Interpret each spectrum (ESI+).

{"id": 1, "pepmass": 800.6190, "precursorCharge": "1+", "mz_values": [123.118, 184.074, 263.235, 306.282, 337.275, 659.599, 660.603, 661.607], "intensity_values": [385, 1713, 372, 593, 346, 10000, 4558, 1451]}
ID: Composition C45H87NO8P+; not identified further. Confidence 1.00. RT = 9.9 min

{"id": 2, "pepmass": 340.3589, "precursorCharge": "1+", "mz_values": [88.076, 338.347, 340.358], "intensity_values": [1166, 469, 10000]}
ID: Likely formula C22H45NO ([M+H]+, ion C22H46NO+). Confidence 0.98. RT = 10.0 min.
Chance of each structure for C22H45NO [M+H]+: N-octadecylbutanamide, CCCCCCCCCCCCCCCCCCNC(=O)CCC 0.11; 4-octadecylmorpholine, CCCCCCCCCCCCCCCCCCN1CCOCC1 0.06; 2-methyl-N-octadecylpropanamide, CCCCCCCCCCCCCCCCCCNC(=O)C(C)C 0.03; something else 0.80

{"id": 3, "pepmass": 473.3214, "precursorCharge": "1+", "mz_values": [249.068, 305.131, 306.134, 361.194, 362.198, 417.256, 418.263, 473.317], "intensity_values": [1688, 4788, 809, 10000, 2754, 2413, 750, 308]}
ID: Likely formula C29H45O3P ([M+H]+, ion C29H46O3P+). Confidence 0.94. RT = 9.8 min.
Chance of each structure for C29H45O3P [M+H]+: CC(C)(C)c1ccc(OP(C)(=O)Oc2ccc(C(C)(C)C)cc2C(C)(C)C)c(C(C)(C)C)c1 0.25; bis(2,4-ditert-butylphenyl) methyl phosphite, COP(Oc1ccc(C(C)(C)C)cc1C(C)(C)C)Oc1ccc(C(C)(C)C)cc1C(C)(C)C 0.14; Cc1cc(C(C)(C)C)c(OP(O)Oc2ccc(C(C)(C)C)cc2C(C)(C)C)c(C(C)(C)C)c1 0.11; something else 0.50

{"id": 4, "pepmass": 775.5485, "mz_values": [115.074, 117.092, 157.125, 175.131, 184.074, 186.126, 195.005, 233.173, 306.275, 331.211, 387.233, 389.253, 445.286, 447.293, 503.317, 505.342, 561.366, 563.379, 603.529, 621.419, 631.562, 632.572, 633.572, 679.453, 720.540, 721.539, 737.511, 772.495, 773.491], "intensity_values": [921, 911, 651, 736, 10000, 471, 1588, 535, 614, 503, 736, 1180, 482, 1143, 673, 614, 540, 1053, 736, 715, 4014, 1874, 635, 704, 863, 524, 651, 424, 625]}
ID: No confident match or formula. RT = 10.2 min

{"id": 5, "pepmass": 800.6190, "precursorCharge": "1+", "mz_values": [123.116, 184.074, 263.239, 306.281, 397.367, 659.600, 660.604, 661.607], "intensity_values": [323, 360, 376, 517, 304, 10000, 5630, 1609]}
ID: PE 40:2, C45H86NO8P, [M+H]+; phosphatidylethanolamine by its class-specific fragments. Only the total of carbons and double bonds is known. RT = 8.8 min

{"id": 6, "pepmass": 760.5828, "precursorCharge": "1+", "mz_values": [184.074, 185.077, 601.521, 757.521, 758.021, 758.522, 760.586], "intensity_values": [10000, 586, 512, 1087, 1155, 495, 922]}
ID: Lipid PC 34:1 (C42H82NO8P, [M+H]+); chains and positions are not fixed. Confidence 0.97. RT = 10.0 min

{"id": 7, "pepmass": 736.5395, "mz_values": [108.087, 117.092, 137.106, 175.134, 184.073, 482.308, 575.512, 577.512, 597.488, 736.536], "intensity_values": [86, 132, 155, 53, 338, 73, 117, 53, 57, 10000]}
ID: No confident match or formula. RT = 9.9 min

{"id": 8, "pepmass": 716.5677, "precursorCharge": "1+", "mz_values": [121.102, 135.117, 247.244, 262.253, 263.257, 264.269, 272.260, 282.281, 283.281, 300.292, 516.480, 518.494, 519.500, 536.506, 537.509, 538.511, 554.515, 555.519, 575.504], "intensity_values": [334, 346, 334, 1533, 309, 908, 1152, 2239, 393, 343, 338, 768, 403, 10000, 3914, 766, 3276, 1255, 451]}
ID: Likely formula C40H77NO9 ([M+H]+, ion C40H78NO9+). Confidence 0.98. RT = 10.1 min

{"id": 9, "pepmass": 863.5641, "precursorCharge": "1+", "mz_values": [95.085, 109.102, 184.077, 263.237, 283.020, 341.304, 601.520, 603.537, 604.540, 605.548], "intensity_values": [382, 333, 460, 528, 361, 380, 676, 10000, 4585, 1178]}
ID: Likely formula C45H83O13P ([M+H]+, ion C45H84O13P+). Confidence 0.98. RT = 9.2 min

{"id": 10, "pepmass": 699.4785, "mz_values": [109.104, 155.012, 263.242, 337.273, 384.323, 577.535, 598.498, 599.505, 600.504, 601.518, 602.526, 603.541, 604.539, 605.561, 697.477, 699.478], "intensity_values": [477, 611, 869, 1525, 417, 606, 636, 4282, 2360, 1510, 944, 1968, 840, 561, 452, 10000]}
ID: Unassigned. RT = 9.6 min

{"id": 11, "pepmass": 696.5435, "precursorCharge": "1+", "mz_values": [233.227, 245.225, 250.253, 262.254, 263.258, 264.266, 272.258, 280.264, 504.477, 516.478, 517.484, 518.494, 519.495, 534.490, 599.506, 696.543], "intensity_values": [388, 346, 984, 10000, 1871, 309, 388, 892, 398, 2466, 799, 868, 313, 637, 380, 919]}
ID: Likely formula C40H73NO8 ([M+H]+, ion C40H74NO8+). Confidence 0.99. RT = 10.0 min

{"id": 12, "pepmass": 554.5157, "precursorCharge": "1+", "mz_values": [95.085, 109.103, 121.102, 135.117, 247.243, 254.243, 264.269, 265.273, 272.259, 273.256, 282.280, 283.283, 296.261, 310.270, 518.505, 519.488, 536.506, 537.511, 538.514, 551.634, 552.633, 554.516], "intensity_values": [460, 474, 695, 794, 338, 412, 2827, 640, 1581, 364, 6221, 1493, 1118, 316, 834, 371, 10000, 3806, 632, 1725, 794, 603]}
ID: Likely formula C34H67NO4 ([M+H]+, ion C34H68NO4+). Likely class: Sphingolipids. Confidence 0.98. RT = 10.1 min

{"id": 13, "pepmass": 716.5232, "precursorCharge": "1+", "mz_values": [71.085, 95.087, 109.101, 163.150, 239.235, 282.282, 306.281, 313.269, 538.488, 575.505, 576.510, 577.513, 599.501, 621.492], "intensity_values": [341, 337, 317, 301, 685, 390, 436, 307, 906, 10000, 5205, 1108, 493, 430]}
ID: Fragments are those of a phosphatidylethanolamine. Mass fits PE 34:2, C39H74NO8P, as [M+H]+. RT = 9.4 min

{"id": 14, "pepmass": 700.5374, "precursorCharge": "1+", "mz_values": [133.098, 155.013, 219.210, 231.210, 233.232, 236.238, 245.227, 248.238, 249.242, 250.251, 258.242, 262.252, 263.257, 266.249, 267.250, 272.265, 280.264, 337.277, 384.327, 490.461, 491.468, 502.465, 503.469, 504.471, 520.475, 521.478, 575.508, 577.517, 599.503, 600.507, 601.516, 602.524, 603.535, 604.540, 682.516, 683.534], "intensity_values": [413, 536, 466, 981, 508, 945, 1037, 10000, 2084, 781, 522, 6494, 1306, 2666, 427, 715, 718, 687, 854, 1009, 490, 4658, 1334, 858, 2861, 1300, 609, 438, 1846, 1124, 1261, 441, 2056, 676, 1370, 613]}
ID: Lipid HexCer 33:2;O3 (C39H73NO9, [M+H]+); chains and positions are not fixed. Confidence 0.92. RT = 9.7 min

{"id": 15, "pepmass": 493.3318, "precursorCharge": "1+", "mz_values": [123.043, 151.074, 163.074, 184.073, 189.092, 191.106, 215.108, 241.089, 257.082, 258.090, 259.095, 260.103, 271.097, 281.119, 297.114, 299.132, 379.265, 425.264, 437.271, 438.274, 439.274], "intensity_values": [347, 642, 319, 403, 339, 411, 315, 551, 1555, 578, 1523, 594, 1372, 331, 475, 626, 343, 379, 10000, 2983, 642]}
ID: Composition C32H45O4+; not identified further. Confidence 0.99. RT = 9.0 min

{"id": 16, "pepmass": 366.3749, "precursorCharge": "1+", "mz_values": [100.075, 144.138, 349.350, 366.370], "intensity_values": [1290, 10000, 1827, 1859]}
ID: Composition C24H48NO+; not identified further. Confidence 0.93. RT = 10.3 min

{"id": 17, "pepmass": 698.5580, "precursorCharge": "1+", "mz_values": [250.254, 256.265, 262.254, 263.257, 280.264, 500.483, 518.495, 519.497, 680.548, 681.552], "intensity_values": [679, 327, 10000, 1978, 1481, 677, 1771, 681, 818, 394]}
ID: Likely formula C40H75NO8 ([M+H]+, ion C40H76NO8+). Likely class: Sphingolipids. Confidence 0.99. RT = 10.2 min

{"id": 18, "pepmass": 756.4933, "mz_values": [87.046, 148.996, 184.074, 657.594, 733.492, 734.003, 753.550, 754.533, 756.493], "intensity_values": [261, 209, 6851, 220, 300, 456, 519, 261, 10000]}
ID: No annotation. RT = 10.3 min

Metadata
Source given for the study: food metagenome
MS platform: maXis
Preparation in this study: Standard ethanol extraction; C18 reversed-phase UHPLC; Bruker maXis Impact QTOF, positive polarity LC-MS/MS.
Study design: Global FoodOmics survey of grain, nut, seed and legume foods, each extracted with ethanol and profiled by untargeted LC-MS/MS. The runs compare food types; no intervention is applied.
Extract: ethanol
Method: C18 RP-UHPLC, positive mode, maXis Impact
Material: complex
Dataset: GFOP - Food - Plate11 grain nut
Keywords: Global FoodOmics, GFOP, food, grain, nut, metabolome
